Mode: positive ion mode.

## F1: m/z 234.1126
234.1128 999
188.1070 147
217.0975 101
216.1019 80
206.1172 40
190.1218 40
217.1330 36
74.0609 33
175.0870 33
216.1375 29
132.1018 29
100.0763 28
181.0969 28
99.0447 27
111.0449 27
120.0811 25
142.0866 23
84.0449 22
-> The ion is C13H16NO3+. Retention time: 2.8 min.
Peak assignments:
m/z 234.1128 precursor
m/z 216.1019 C13H14NO2+ (loss of H2O)
m/z 188.1070 C12H14NO+ (loss of CH2O2)
m/z 142.0866 C7H12NO2+ (loss of C6H4O)
m/z 120.0811 C8H10N+
m/z 111.0449 C6H7O2+
m/z 100.0763 C5H10NO+
m/z 99.0447 C5H7O2+
m/z 84.0449 C4H6NO+
m/z 74.0609 C3H8NO+

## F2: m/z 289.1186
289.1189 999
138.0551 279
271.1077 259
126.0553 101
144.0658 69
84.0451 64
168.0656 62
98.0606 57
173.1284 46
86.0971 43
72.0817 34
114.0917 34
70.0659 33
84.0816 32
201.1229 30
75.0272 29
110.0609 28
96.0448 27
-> Ion formula probably C15H17N2O4+. Retention time: 2.9 min.
Peak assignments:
m/z 289.1189 precursor
m/z 271.1077 C15H15N2O3+ (loss of H2O)
m/z 168.0656 C8H10NO3+
m/z 144.0658 C6H10NO3+
m/z 138.0551 C7H8NO2+
m/z 126.0553 C6H8NO2+
m/z 114.0917 C6H12NO+
m/z 110.0609 C6H8NO+
m/z 98.0606 C5H8NO+
m/z 96.0448 C5H6NO+
m/z 86.0971 C5H12N+
m/z 84.0816 C5H10N+
m/z 84.0451 C4H6NO+
m/z 72.0817 C4H10N+
m/z 70.0659 C4H8N+

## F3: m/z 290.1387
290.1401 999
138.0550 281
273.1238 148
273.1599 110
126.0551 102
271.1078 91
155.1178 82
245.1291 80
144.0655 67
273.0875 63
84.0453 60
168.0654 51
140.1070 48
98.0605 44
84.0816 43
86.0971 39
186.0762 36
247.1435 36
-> The ion is C16H20NO4+. Retention time: 2.9 min.
Peak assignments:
m/z 290.1401 precursor
m/z 186.0762 C8H12NO4+
m/z 168.0654 C8H10NO3+
m/z 144.0655 C6H10NO3+
m/z 140.1070 C8H14NO+
m/z 138.0550 C7H8NO2+
m/z 126.0551 C6H8NO2+
m/z 98.0605 C5H8NO+
m/z 86.0971 C5H12N+
m/z 84.0816 C5H10N+
m/z 84.0453 C4H6NO+

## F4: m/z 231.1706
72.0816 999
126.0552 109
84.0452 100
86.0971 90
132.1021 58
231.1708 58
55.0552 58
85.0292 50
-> C11H23N2O3+; most likely C11H22N2O3 as [M+H]+. No structure assigned. Class: Carboxylic acids and derivatives. Retention time: 3.0 min.
Peak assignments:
m/z 231.1708 precursor
m/z 132.1021 C6H14NO2+ (loss of C5H9NO)
m/z 126.0552 C6H8NO2+
m/z 86.0971 C5H12N+
m/z 85.0292 C4H5O2+
m/z 84.0452 C4H6NO+
m/z 72.0816 C4H10N+
m/z 55.0552 C4H7+

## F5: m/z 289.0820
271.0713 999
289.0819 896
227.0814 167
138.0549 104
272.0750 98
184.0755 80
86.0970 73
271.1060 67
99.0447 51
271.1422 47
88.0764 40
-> The ion is C14H13N2O5+. Retention time: 3.4 min.
Peak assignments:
m/z 289.0819 precursor
m/z 271.0713 C14H11N2O4+ (loss of H2O)
m/z 227.0814 C13H11N2O2+ (loss of CH2O3)
m/z 184.0755 C12H10NO+
m/z 138.0549 C7H8NO2+
m/z 99.0447 C5H7O2+

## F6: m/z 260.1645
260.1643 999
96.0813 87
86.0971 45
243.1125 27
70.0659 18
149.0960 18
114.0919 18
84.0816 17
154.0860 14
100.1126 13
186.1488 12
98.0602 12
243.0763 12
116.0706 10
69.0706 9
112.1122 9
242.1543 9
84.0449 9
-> The ion is C16H22NO2+. Retention time: 3.4 min.
Peak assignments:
m/z 260.1643 precursor
m/z 242.1543 C16H20NO+ (loss of H2O)
m/z 154.0860 C8H12NO2+
m/z 149.0960 C10H13O+
m/z 116.0706 C5H10NO2+
m/z 114.0919 C6H12NO+
m/z 112.1122 C7H14N+
m/z 100.1126 C6H14N+
m/z 98.0602 C5H8NO+
m/z 96.0813 C6H10N+
m/z 86.0971 C5H12N+
m/z 84.0816 C5H10N+
m/z 84.0449 C4H6NO+
m/z 70.0659 C4H8N+
m/z 69.0706 C5H9+

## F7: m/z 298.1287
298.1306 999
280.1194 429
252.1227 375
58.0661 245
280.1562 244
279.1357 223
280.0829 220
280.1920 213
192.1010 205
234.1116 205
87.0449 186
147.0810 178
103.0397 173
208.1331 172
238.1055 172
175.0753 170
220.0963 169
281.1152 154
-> The ion is C14H20NO6+. Retention time: 3.5 min.
Peak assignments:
m/z 298.1306 precursor
m/z 280.1194 C14H18NO5+ (loss of H2O)
m/z 208.1331 C12H18NO2+ (loss of C2H2O4)
m/z 175.0753 C11H11O2+
m/z 147.0810 C10H11O+
m/z 103.0397 C4H7O3+
m/z 87.0449 C4H7O2+
m/z 58.0661 C3H8N+

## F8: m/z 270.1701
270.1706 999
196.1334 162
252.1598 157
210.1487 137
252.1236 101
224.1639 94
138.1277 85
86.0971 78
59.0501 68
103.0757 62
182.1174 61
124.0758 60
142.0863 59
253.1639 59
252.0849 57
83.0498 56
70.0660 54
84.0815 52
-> The ion is C14H24NO4+. Retention time: 3.7 min.
Peak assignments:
m/z 270.1706 precursor
m/z 252.1598 C14H22NO3+ (loss of H2O)
m/z 210.1487 C12H20NO2+ (loss of C2H4O2)
m/z 196.1334 C11H18NO2+ (loss of C3H6O2)
m/z 182.1174 C10H16NO2+ (loss of C4H8O2)
m/z 142.0863 C7H12NO2+
m/z 138.1277 C9H16N+
m/z 124.0758 C7H10NO+
m/z 103.0757 C5H11O2+
m/z 86.0971 C5H12N+
m/z 84.0815 C5H10N+
m/z 83.0498 C5H7O+
m/z 70.0660 C4H8N+
m/z 59.0501 C3H7O+

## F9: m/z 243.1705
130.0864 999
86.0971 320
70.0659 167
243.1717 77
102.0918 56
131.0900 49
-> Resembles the [M+H]+ spectrum of H-Ile-Pro-OH (CCC(C)C(N)C(=O)N1CCCC1C(=O)O, m/z 229.1547); the precursor differs by +CH2. So [M+H]+ of C12H22N2O3. Most simply one more CH2 (methylated form or homolog), position undetermined. Retention time: 3.7 min.
Peak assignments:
m/z 243.1717 precursor
m/z 130.0864 C6H12NO2+
m/z 86.0971 C5H12N+
m/z 70.0659 C4H8N+

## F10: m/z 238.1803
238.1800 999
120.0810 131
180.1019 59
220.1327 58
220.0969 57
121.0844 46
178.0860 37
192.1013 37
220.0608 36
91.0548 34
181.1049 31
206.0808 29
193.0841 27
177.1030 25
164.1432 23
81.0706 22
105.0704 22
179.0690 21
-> The ion is C14H24NO2+. Retention time: 3.9 min.
Peak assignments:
m/z 238.1800 precursor
m/z 180.1019 C10H14NO2+ (loss of C4H10)
m/z 164.1432 C11H18N+ (loss of C3H6O2)
m/z 120.0810 C8H10N+
m/z 105.0704 C8H9+
m/z 91.0548 C7H7+
m/z 81.0706 C6H9+

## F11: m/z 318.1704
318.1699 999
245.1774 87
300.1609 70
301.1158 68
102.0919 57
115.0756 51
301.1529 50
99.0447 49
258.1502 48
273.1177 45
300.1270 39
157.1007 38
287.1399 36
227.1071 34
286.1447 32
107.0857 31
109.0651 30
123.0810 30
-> The ion is C18H24NO4+. Retention time: 4.3 min.
Peak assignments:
m/z 318.1699 precursor
m/z 300.1609 C18H22NO3+ (loss of H2O)
m/z 286.1447 C17H20NO3+ (loss of CH4O)
m/z 258.1502 C16H20NO2+ (loss of C2H4O2)
m/z 245.1774 C16H23NO+•
m/z 227.1071 C15H15O2+ (loss of C3H9NO2)
m/z 157.1007 C12H13+
m/z 115.0756 C6H11O2+
m/z 109.0651 C7H9O+
m/z 107.0857 C8H11+
m/z 102.0919 C5H12NO+
m/z 99.0447 C5H7O2+

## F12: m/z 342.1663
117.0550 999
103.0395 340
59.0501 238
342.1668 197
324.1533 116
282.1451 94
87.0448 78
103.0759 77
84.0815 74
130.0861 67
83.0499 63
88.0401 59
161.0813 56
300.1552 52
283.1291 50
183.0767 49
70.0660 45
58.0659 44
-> Ion formula probably C15H24N3O6+. Retention time: 4.3 min.
Peak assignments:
m/z 342.1668 precursor
m/z 283.1291 C13H19N2O5+ (loss of C2H5NO)
m/z 282.1451 C13H20N3O4+ (loss of C2H4O2)
m/z 183.0767 C8H11N2O3+
m/z 161.0813 C7H13O4+
m/z 130.0861 C6H12NO2+
m/z 117.0550 C5H9O3+
m/z 103.0759 C5H11O2+
m/z 103.0395 C4H7O3+
m/z 88.0401 C3H6NO2+
m/z 87.0448 C4H7O2+
m/z 84.0815 C5H10N+
m/z 83.0499 C5H7O+
m/z 70.0660 C4H8N+
m/z 59.0501 C3H7O+
m/z 58.0659 C3H8N+

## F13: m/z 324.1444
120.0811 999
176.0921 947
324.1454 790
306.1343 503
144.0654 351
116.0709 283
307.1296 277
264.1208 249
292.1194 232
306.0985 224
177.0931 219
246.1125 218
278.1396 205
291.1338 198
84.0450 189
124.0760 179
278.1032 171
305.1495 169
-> C16H22NO6+; most likely C16H21NO6 as [M+H]+. No structure assigned. Retention time: 4.4 min.
Peak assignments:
m/z 324.1454 precursor
m/z 306.1343 C16H20NO5+ (loss of H2O)
m/z 292.1194 C15H18NO5+ (loss of CH4O)
m/z 278.1396 C15H20NO4+ (loss of CH2O2)
m/z 278.1032 C14H16NO5+ (loss of C2H6O)
m/z 246.1125 C14H16NO3+ (loss of C2H6O3)
m/z 176.0921 C7H14NO4+
m/z 144.0654 C6H10NO3+
m/z 124.0760 C7H10NO+
m/z 120.0811 C8H10N+
m/z 116.0709 C5H10NO2+
m/z 84.0450 C4H6NO+

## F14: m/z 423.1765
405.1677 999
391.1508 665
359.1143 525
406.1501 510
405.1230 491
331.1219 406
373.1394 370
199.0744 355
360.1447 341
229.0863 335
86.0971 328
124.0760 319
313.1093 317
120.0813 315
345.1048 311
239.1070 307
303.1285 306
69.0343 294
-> Ion formula probably C20H27N2O8+. Retention time: 4.4 min.
Peak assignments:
m/z 406.1501 C20H24NO8+ (loss of NH3)
m/z 405.1677 C20H25N2O7+ (loss of H2O)
m/z 391.1508 C19H23N2O7+ (loss of CH4O)
m/z 373.1394 C19H21N2O6+ (loss of CH6O2)
m/z 360.1447 C19H22NO6+ (loss of CH5NO2)
m/z 359.1143 C19H19O7+ (loss of CH8N2O)
m/z 239.1070 C16H15O2+
m/z 229.0863 C14H13O3+
m/z 124.0760 C7H10NO+
m/z 120.0813 C8H10N+
m/z 86.0971 C5H12N+
m/z 69.0343 C4H5O+

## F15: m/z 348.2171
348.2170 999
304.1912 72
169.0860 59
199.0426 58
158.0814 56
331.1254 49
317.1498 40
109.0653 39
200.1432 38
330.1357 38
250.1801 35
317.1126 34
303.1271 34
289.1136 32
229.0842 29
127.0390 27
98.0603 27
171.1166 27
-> The ion is C20H30NO4+. Retention time: 4.6 min.
Peak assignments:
m/z 348.2170 precursor
m/z 304.1912 C18H26NO3+ (loss of C2H4O)
m/z 250.1801 C15H24NO2+ (loss of C5H6O2)
m/z 200.1432 C14H18N+
m/z 171.1166 C13H15+
m/z 169.0860 C9H13O3+
m/z 158.0814 C7H12NO3+
m/z 127.0390 C6H7O3+
m/z 109.0653 C7H9O+
m/z 98.0603 C5H8NO+

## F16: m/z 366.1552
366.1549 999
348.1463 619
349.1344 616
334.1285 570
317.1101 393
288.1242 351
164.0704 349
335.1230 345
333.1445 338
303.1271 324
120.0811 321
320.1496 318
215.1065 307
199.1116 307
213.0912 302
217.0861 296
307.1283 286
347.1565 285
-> The ion is C18H24NO7+. Retention time: 4.6 min.
Peak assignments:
m/z 366.1549 precursor
m/z 348.1463 C18H22NO6+ (loss of H2O)
m/z 334.1285 C17H20NO6+ (loss of CH4O)
m/z 320.1496 C17H22NO5+ (loss of CH2O2)
m/z 288.1242 C16H18NO4+ (loss of C2H6O3)
m/z 217.0861 C13H13O3+
m/z 215.1065 C14H15O2+
m/z 213.0912 C14H13O2+
m/z 199.1116 C14H15O+
m/z 164.0704 C9H10NO2+

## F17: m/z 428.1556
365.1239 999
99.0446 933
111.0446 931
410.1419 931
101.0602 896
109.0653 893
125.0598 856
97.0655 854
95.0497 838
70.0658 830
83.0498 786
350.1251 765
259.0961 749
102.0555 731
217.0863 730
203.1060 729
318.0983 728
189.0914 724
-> The ion is C19H26NO10+. Retention time: 4.7 min.
Peak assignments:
m/z 365.1239 C18H21O8+ (loss of CH5NO2)
m/z 350.1251 C17H20NO7+ (loss of C2H6O3)
m/z 318.0983 C16H16NO6+
m/z 217.0863 C13H13O3+
m/z 189.0914 C12H13O2+
m/z 125.0598 C7H9O2+
m/z 111.0446 C6H7O2+
m/z 109.0653 C7H9O+
m/z 101.0602 C5H9O2+
m/z 99.0446 C5H7O2+
m/z 97.0655 C6H9O+
m/z 95.0497 C6H7O+
m/z 83.0498 C5H7O+

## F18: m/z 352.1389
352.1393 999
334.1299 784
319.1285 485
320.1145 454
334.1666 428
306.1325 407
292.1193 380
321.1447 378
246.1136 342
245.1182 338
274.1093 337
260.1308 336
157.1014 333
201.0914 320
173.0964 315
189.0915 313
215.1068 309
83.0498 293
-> The ion is C17H22NO7+. Retention time: 4.8 min.
Peak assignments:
m/z 352.1393 precursor
m/z 334.1299 C17H20NO6+ (loss of H2O)
m/z 320.1145 C16H18NO6+ (loss of CH4O)
m/z 292.1193 C15H18NO5+ (loss of C2H4O2)
m/z 274.1093 C15H16NO4+ (loss of C2H6O3)
m/z 246.1136 C14H16NO3+
m/z 245.1182 C15H17O3+
m/z 215.1068 C14H15O2+
m/z 201.0914 C13H13O2+
m/z 189.0915 C12H13O2+
m/z 173.0964 C12H13O+
m/z 157.1014 C12H13+
m/z 83.0498 C5H7O+

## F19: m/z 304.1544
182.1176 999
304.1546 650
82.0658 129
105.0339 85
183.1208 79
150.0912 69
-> C17H22NO4+; most likely C17H21NO4 as [M+H]+. No structure assigned. Class: Benzene and substituted derivatives. Retention time: 5.1 min.
Peak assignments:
m/z 304.1546 precursor
m/z 182.1176 C10H16NO2+
m/z 150.0912 C9H12NO+
m/z 105.0339 C7H5O+
m/z 82.0658 C5H8N+

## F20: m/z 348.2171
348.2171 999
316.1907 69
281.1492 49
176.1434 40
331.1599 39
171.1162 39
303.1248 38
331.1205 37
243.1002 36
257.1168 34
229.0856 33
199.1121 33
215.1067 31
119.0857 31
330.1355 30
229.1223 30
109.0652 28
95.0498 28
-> The ion is C20H30NO4+. Retention time: 5.2 min.
Peak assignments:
m/z 348.2171 precursor
m/z 316.1907 C19H26NO3+ (loss of CH4O)
m/z 229.1223 C15H17O2+
m/z 215.1067 C14H15O2+
m/z 199.1121 C14H15O+
m/z 176.1434 C12H18N+
m/z 119.0857 C9H11+
m/z 109.0652 C7H9O+
m/z 95.0498 C6H7O+

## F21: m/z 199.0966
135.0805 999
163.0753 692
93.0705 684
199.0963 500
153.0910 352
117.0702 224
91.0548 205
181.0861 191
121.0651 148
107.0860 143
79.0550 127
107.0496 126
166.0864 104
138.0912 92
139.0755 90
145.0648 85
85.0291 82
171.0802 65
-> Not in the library, but it fragments like Alyxialactone (CC1C(O)CC2C(CO)C(=O)OCC12) offset by -2.0157 = -H2. Likely C10H14O4, observed as [M+H]+. Treat the relationship as a lead only. Retention time: 5.2 min.
Peak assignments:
m/z 199.0963 precursor
m/z 181.0861 C10H13O3+ (loss of H2O)
m/z 163.0753 C10H11O2+ (loss of 2 H2O)
m/z 153.0910 C9H13O2+ (loss of CH2O2)
m/z 145.0648 C10H9O+ (loss of 3 H2O)
m/z 135.0805 C9H11O+ (loss of CH2O2 + H2O)
m/z 121.0651 C8H9O+ (loss of C2H6O3)
m/z 117.0702 C9H9+ (loss of CH6O4)
m/z 107.0860 C8H11+ (loss of C2H4O4)
m/z 107.0496 C7H7O+ (loss of C3H8O3)
m/z 93.0705 C7H9+
m/z 91.0548 C7H7+
m/z 79.0550 C6H7+

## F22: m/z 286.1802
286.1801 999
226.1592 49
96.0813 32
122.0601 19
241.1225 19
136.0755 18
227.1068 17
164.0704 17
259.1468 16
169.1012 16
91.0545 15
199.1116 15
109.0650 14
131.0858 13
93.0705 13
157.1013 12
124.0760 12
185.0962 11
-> The ion is C18H24NO2+. Retention time: 5.2 min.
Peak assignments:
m/z 286.1801 precursor
m/z 241.1225 C16H17O2+ (loss of C2H7N)
m/z 227.1068 C15H15O2+ (loss of C3H9N)
m/z 226.1592 C16H20N+ (loss of C2H4O2)
m/z 199.1116 C14H15O+ (loss of C4H9NO)
m/z 185.0962 C13H13O+
m/z 169.1012 C13H13+
m/z 164.0704 C9H10NO2+
m/z 157.1013 C12H13+
m/z 136.0755 C8H10NO+
m/z 131.0858 C10H11+
m/z 124.0760 C7H10NO+
m/z 122.0601 C7H8NO+
m/z 109.0650 C7H9O+
m/z 96.0813 C6H10N+
m/z 93.0705 C7H9+
m/z 91.0545 C7H7+

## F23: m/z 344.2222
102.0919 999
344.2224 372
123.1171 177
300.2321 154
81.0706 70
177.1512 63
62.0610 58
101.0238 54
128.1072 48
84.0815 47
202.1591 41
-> The ion is C21H30NO3+. Retention time: 5.2 min.
Peak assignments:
m/z 344.2224 precursor
m/z 300.2321 C20H30NO+ (loss of CO2)
m/z 202.1591 C14H20N+
m/z 128.1072 C7H14NO+
m/z 123.1171 C9H15+
m/z 102.0919 C5H12NO+
m/z 101.0238 C4H5O3+
m/z 84.0815 C5H10N+
m/z 81.0706 C6H9+
m/z 62.0610 C2H8NO+

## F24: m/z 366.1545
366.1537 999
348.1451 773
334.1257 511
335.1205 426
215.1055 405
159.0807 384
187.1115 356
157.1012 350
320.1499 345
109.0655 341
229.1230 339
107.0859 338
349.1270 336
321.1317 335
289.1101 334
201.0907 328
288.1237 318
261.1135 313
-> The ion is C18H24NO7+. Retention time: 5.3 min.
Peak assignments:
m/z 366.1537 precursor
m/z 348.1451 C18H22NO6+ (loss of H2O)
m/z 320.1499 C17H22NO5+ (loss of CH2O2)
m/z 288.1237 C16H18NO4+ (loss of C2H6O3)
m/z 261.1135 C15H17O4+
m/z 229.1230 C15H17O2+
m/z 201.0907 C13H13O2+
m/z 187.1115 C13H15O+
m/z 159.0807 C11H11O+
m/z 157.1012 C12H13+
m/z 109.0655 C7H9O+
m/z 107.0859 C8H11+

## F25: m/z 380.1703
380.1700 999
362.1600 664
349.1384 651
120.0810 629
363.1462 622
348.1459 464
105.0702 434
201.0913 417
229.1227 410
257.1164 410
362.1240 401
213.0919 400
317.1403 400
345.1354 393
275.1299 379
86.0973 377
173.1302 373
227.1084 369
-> The ion is C19H26NO7+. Retention time: 5.3 min.
Peak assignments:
m/z 380.1700 precursor
m/z 363.1462 C19H23O7+ (loss of NH3)
m/z 362.1600 C19H24NO6+ (loss of H2O)
m/z 348.1459 C18H22NO6+ (loss of CH4O)
m/z 345.1354 C19H21O6+ (loss of H2O + NH3)
m/z 317.1403 C18H21O5+ (loss of CH5NO2)
m/z 229.1227 C15H17O2+
m/z 213.0919 C14H13O2+
m/z 201.0913 C13H13O2+
m/z 105.0702 C8H9+

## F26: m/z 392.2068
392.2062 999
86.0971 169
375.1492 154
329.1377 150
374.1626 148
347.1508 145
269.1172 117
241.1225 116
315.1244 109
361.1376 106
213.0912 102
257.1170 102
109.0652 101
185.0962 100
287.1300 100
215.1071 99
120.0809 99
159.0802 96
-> The ion is C21H30NO6+. Retention time: 5.3 min.
Peak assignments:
m/z 392.2062 precursor
m/z 347.1508 C19H23O6+ (loss of C2H7N)
m/z 315.1244 C18H19O5+ (loss of C3H11NO)
m/z 241.1225 C16H17O2+
m/z 215.1071 C14H15O2+
m/z 213.0912 C14H13O2+
m/z 185.0962 C13H13O+
m/z 159.0802 C11H11O+
m/z 109.0652 C7H9O+

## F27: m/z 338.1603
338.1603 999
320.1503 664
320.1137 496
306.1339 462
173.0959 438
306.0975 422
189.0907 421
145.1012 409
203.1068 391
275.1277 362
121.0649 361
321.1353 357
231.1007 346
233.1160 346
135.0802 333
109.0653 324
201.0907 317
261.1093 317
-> The ion is C17H24NO6+. Retention time: 5.3 min.
Peak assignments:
m/z 338.1603 precursor
m/z 321.1353 C17H21O6+ (loss of NH3)
m/z 320.1503 C17H22NO5+ (loss of H2O)
m/z 306.1339 C16H20NO5+ (loss of CH4O)
m/z 275.1277 C16H19O4+ (loss of CH5NO2)
m/z 203.1068 C13H15O2+
m/z 201.0907 C13H13O2+
m/z 189.0907 C12H13O2+
m/z 173.0959 C12H13O+
m/z 145.1012 C11H13+
m/z 135.0802 C9H11O+
m/z 121.0649 C8H9O+
m/z 109.0653 C7H9O+

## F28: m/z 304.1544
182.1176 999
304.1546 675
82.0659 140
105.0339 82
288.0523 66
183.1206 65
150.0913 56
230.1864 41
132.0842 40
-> C17H22NO4+; most likely C17H21NO4 as [M+H]+. No structure assigned. Class: Benzene and substituted derivatives. Retention time: 5.5 min.
Peak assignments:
m/z 304.1546 precursor
m/z 182.1176 C10H16NO2+
m/z 150.0913 C9H12NO+
m/z 105.0339 C7H5O+
m/z 82.0659 C5H8N+

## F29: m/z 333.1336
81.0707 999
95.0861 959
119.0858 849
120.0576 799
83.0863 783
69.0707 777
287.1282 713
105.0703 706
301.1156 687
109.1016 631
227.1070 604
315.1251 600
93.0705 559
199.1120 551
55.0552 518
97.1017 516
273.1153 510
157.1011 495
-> The ion is C18H21O6+. Retention time: 5.6 min.
Peak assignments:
m/z 287.1282 C17H19O4+ (loss of CH2O2)
m/z 227.1070 C15H15O2+
m/z 199.1120 C14H15O+
m/z 157.1011 C12H13+
m/z 120.0576 C8H8O+•
m/z 119.0858 C9H11+
m/z 109.1016 C8H13+
m/z 105.0703 C8H9+
m/z 97.1017 C7H13+
m/z 95.0861 C7H11+
m/z 93.0705 C7H9+
m/z 83.0863 C6H11+
m/z 81.0707 C6H9+
m/z 69.0707 C5H9+
m/z 55.0552 C4H7+

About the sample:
Source given for the study: environmental samples
Preparation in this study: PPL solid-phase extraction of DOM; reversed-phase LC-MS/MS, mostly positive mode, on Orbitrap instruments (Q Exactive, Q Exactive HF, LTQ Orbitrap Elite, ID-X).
Extract: PPL solid-phase extraction
Method: laboratory 12
Material: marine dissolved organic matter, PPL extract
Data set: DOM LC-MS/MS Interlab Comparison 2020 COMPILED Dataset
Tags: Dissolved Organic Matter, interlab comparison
